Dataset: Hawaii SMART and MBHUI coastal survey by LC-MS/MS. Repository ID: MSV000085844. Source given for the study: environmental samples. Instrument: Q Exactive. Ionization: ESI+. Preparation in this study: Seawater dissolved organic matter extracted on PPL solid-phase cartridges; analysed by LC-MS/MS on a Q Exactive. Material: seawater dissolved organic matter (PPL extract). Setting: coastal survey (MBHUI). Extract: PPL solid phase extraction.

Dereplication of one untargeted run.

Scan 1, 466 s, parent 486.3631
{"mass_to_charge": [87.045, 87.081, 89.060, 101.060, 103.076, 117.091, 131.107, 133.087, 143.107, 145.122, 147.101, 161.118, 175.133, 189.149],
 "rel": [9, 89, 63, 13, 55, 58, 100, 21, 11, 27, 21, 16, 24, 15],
 "annotation": ["C4H7O2+", "C5H11O+", "C4H9O2+", "C5H9O2+", "C5H11O2+", "C6H13O2+", "C7H15O2+", "C6H13O3+", "C8H15O2+", "C8H17O2+", "C7H15O3+", "C8H17O3+", "C9H19O3+", "C10H21O3+"]}
Assignment: Likely formula C23H48O9 ([M+NH4]+, ion C23H52NO9+). Estimated probability 0.99.
Ranked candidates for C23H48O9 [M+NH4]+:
- CCCCOCCOCCOCCOCCOCCOCCOCCOCCOCCC (in silico), p=9%
- CCCCOCCOCCOCCOCCOCCOCCOCCOCCOC(C)C, p=8%
- not listed, p=83%

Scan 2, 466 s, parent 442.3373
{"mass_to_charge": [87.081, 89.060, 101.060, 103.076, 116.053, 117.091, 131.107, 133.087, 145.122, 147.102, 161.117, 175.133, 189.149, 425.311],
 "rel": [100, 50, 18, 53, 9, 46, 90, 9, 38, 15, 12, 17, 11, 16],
 "annotation": ["C5H11O+", "C4H9O2+", "C5H9O2+", "C5H11O2+", "", "C6H13O2+", "C7H15O2+", "C6H13O3+", "C8H17O2+", "C7H15O3+", "C8H17O3+", "C9H19O3+", "C10H21O3+", "C21H45O8+ loss of NH3"]}
Assignment: Likely formula C21H44O8 ([M+NH4]+, ion C21H48NO8+). Estimated probability 0.98.

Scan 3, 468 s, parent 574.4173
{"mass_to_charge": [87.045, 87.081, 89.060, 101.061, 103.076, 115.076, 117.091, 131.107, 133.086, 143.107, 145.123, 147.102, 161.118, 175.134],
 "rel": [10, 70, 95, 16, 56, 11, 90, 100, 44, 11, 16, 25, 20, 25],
 "annotation": ["C4H7O2+", "C5H11O+", "C4H9O2+", "C5H9O2+", "C5H11O2+", "C6H11O2+", "C6H13O2+", "C7H15O2+", "C6H13O3+", "C8H15O2+", "C8H17O2+", "C7H15O3+", "C8H17O3+", "C9H19O3+"]}
Assignment: Likely formula C27H56O11 ([M+NH4]+, ion C27H60NO11+). Estimated probability 0.96.
Ranked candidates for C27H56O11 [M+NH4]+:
- CCCCOCCOCCOCCOCCOCCOCCOCCOCCOCCOCCOCCC, p=16%
- CCCCOCCOCCOCCOCCOCCOCCOCCOCCOCCOCCOC(C)C, p=7%
- not listed, p=77%

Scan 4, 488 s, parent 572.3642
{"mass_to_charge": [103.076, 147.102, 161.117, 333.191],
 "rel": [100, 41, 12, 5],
 "annotation": ["C5H11O2+", "C7H15O3+", "C8H17O3+", ""]}
Assignment: Likely formula C26H50O12 ([M+NH4]+, ion C26H54NO12+). Estimated probability 0.99.
Ranked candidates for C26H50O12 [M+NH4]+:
- C#CCOCCOCCOCCOCCOCCOCCOCCOCCOCCOCCOCCOC, p=12%
- not listed, p=88%

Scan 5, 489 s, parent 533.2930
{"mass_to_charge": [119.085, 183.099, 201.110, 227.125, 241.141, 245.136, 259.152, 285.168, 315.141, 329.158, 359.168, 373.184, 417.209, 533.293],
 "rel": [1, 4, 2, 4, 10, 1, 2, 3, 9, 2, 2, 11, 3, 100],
 "annotation": ["C9H11+", "C8H16NaO3+", "C8H18NaO4+", "", "C11H22NaO4+", "C10H22NaO5+", "C11H24NaO5+", "C13H26NaO5+", "C13H24NaO7+", "C14H26NaO7+", "C15H28NaO8+ loss of C9H18O3", "C16H30NaO8+ loss of C8H16O3", "C18H34NaO9+ loss of C6H12O2", "C24H46NaO11+ (precursor)"]}
Assignment: Likely formula C24H46O11 ([M+Na]+, ion C24H46NaO11+). Estimated probability 0.97.

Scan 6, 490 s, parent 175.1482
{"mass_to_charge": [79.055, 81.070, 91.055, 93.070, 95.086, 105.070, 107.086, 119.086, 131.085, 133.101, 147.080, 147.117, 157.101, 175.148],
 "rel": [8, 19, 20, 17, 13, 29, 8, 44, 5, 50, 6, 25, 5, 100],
 "annotation": ["C6H7+ loss of C7H12", "C6H9+ loss of C7H10", "C7H7+ loss of C6H12", "C7H9+ loss of C6H10", "C7H11+ loss of C6H8", "C8H9+ loss of C5H10", "C8H11+ loss of C5H8", "C9H11+ loss of C4H8", "C10H11+ loss of C3H8", "C10H13+ loss of C3H6", "", "C11H15+ loss of C2H4", "", "C13H19+ (precursor)"]}
Assignment: Ion formula C13H19+; adduct and structure open. Possibly formed in the source. Estimated probability 1.00.

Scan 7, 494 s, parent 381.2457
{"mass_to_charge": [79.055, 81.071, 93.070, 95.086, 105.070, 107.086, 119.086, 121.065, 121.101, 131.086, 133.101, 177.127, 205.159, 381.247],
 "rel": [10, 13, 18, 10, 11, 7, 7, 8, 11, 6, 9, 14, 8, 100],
 "annotation": ["C6H7+", "C6H9+", "C7H9+", "C7H11+", "C8H9+", "C8H11+", "C9H11+", "C8H9O+", "C9H13+", "C10H11+", "C10H13+", "C12H17O+", "C14H21O+ loss of C8H16O2S", "C22H37O3S+ (precursor)"]}
Assignment: Level 4: C22H37O3S+.

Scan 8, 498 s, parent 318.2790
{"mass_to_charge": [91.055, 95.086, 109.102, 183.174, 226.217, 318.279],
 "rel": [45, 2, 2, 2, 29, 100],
 "annotation": ["C7H7+", "", "", "C12H23O+ loss of C9H13N", "C14H28NO+ loss of C7H8", "C21H36NO+ (precursor)"]}
Assignment: Ion formula C21H36NO+; adduct and structure open. Estimated probability 1.00.

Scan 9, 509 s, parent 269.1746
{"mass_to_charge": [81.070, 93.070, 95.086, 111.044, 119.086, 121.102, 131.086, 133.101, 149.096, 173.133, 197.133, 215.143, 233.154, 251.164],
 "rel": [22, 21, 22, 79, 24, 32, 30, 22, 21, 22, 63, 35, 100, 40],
 "annotation": ["C6H9+ loss of C9H16O4", "C7H9+ loss of C8H16O4", "C7H11+ loss of C8H14O4", "", "C9H11+ loss of C6H14O4", "C9H13+ loss of C6H12O4", "C10H11+ loss of C5H14O4", "C10H13+ loss of C5H12O4", "C10H13O+ loss of C5H12O3", "C13H17+ loss of C2H8O4", "C15H17+ loss of H8O4", "C15H19O+ loss of 3 H2O", "C15H21O2+ loss of 2 H2O", ""]}
Assignment: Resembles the [M+H-H2O]+ spectrum of FA 18:2;O3 (m/z 311.2217); the precursor differs by -C3H6. That gives C15H25O4+. The scaffold is a hypothesis.

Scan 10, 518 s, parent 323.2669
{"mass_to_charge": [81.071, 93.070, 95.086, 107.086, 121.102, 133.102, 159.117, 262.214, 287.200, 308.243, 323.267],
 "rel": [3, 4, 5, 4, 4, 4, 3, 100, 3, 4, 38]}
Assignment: Not annotated.

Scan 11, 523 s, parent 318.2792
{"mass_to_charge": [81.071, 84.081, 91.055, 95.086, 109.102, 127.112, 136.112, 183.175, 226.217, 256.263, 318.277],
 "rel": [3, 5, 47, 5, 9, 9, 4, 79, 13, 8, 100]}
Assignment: Unknown.

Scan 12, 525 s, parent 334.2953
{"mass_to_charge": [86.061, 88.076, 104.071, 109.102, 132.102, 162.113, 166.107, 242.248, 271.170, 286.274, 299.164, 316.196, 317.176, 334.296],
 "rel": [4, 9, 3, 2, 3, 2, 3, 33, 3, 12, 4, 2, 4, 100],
 "annotation": ["C4H8NO+", "C4H10NO+", "C4H10NO2+", "C8H13+", "C6H14NO2+", "C7H16NO3+ loss of C11H24O", "C6H16NO4+ loss of C12H24", "C15H32NO+ loss of C3H8O3", "", "C17H36NO2+ loss of CH4O2", "", "", "", "C18H40NO4+ (precursor)"]}
Assignment: Ion formula C18H40NO4+; adduct and structure open. Likely class: Organonitrogen compounds. Estimated probability 0.98.

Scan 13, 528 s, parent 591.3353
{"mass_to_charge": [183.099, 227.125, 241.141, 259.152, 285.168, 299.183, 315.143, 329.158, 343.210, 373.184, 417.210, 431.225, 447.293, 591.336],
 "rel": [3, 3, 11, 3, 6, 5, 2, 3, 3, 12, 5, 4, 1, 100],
 "annotation": ["C8H16NaO3+", "", "C11H22NaO4+", "C11H24NaO5+", "C13H26NaO5+", "C14H28NaO5+", "C13H24NaO7+", "C14H26NaO7+", "C16H32NaO6+", "C16H30NaO8+", "C18H34NaO9+ loss of C9H18O3", "C19H36NaO9+ loss of C8H16O3", "C21H44NaO8+ loss of C6H8O4", "C27H52NaO12+ (precursor)"]}
Assignment: Likely formula C27H52O12 ([M+Na]+, ion C27H52NaO12+). This ion alone may not settle the call. Estimated probability 0.91.

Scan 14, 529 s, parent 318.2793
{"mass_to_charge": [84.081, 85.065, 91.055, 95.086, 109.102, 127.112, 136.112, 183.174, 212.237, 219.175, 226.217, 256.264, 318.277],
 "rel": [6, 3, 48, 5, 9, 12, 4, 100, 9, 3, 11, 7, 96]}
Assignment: Unknown.

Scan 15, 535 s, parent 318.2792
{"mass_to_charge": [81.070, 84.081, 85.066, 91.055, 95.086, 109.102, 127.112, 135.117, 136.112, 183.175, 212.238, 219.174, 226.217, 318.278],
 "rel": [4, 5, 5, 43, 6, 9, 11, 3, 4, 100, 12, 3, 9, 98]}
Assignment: No annotation.

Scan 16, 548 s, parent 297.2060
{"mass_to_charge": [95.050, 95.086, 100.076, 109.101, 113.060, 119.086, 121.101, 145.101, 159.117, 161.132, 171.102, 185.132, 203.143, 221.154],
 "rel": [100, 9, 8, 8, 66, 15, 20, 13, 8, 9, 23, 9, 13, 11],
 "annotation": ["C6H7O+", "C7H11+", "", "C8H13+ loss of C9H16O4", "C6H9O2+ loss of C11H20O2", "C9H11+ loss of C8H18O4", "C9H13+ loss of C8H16O4", "C11H13+ loss of C6H16O4", "C12H15+ loss of C5H14O4", "C12H17+ loss of C5H12O4", "C9H15O3+ loss of C8H14O", "C14H17+ loss of C3H12O4", "C14H19O+ loss of C3H10O3", "C14H21O2+ loss of C3H8O2"]}
Assignment: Ion formula C17H29O4+; adduct and structure open. Estimated probability 0.91.

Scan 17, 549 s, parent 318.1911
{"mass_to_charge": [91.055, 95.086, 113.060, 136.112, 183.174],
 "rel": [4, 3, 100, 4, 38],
 "annotation": ["", "", "C6H9O2+", "", "C12H23O+ loss of C3H5NO5"]}
Assignment: Likely formula C15H24O6 ([M+NH4]+, ion C15H28NO6+). Estimated probability 0.93.

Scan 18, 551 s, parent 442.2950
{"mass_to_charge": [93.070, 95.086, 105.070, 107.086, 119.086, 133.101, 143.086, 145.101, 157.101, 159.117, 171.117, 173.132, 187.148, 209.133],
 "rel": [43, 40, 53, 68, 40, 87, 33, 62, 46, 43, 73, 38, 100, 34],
 "annotation": ["C7H9+", "C7H11+", "C8H9+", "C8H11+", "C9H11+", "C10H13+", "C11H11+", "C11H13+", "C12H13+", "C12H15+", "C13H15+", "C13H17+", "C14H19+", "C16H17+"]}
Assignment: Ion formula C27H40NO4+; adduct and structure open. Estimated probability 0.95.

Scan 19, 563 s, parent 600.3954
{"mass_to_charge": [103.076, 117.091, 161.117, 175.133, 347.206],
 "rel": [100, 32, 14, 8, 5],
 "annotation": ["C5H11O2+", "C6H13O2+", "C8H17O3+", "C9H19O3+", ""]}
Assignment: Likely formula C28H54O12 ([M+NH4]+, ion C28H58NO12+). Likely class: Organooxygen compounds. Estimated probability 0.99.

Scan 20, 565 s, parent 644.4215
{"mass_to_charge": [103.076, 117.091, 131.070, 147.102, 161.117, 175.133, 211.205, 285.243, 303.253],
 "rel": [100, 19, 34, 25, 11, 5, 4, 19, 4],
 "annotation": ["C5H11O2+", "C6H13O2+", "C6H11O3+", "C7H15O3+", "C8H17O3+", "C9H19O3+", "", "C17H33O3+", "C17H35O4+"]}
Assignment: Likely formula C30H58O13 ([M+NH4]+, ion C30H62NO13+). Estimated probability 0.95.
